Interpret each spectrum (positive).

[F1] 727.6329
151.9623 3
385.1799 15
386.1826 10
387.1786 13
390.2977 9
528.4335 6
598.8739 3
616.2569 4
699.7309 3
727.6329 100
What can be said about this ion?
Unassigned. RT 12.2 min.

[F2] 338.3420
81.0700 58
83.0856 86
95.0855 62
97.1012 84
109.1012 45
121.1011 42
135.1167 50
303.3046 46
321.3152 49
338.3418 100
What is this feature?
Composition C22H44NO+; not identified further. Possibly formed in the source. RT 12.5 min.
Annotated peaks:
81.0700: C6H9+
83.0856: C6H11+
95.0855: C7H11+
97.1012: C7H13+
109.1012: C8H13+
121.1011: C9H13+
135.1167: C10H15+
303.3046: C22H39+ (loss of H2O + NH3)
321.3152: C22H41O+ (loss of NH3)
338.3418: precursor

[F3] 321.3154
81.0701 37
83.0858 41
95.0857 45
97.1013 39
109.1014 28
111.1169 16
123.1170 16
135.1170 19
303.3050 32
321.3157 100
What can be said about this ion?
Composition C22H41O+; not identified further. Class: Fatty Acyls. Possibly formed in the source. RT 12.5 min.
Annotated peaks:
81.0701: C6H9+
83.0858: C6H11+
95.0857: C7H11+
97.1013: C7H13+
109.1014: C8H13+
111.1169: C8H15+
123.1170: C9H15+
135.1170: C10H15+
303.3050: C22H39+ (loss of H2O)
321.3157: precursor

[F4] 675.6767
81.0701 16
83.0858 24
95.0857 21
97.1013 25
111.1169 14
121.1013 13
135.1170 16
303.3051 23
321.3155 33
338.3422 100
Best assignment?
Composition C44H87N2O2+; not identified further. RT 12.5 min.
Annotated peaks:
81.0701: C6H9+
83.0858: C6H11+
95.0857: C7H11+
97.1013: C7H13+
111.1169: C8H15+
121.1013: C9H13+
135.1170: C10H15+
303.3051: C22H39+
321.3155: C22H41O+
338.3422: C22H44NO+

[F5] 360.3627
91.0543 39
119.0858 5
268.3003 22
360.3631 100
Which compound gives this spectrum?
Cetalkonium, CCCCCCCCCCCCCCCC[N+](C)(C)Cc1ccccc1 or a close isomer (C25H46N, [M]+). RT 12.6 min.
Candidates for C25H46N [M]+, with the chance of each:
97% Cetalkonium, CCCCCCCCCCCCCCCC[N+](C)(C)Cc1ccccc1
3% not listed
Annotated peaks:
91.0543: C7H7+
119.0858: C9H11+
268.3003: C18H38N+ (loss of C7H8)
360.3631: precursor

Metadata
Source given for the study: environmental samples
Mass spectrometer: Q Exactive
Preparation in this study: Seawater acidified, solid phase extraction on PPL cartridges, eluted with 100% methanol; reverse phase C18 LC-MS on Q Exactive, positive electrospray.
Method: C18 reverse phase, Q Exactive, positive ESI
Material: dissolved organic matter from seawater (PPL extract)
Extract: solid phase extraction (PPL), methanol
Project: Lab ETNP 2017 and 2018
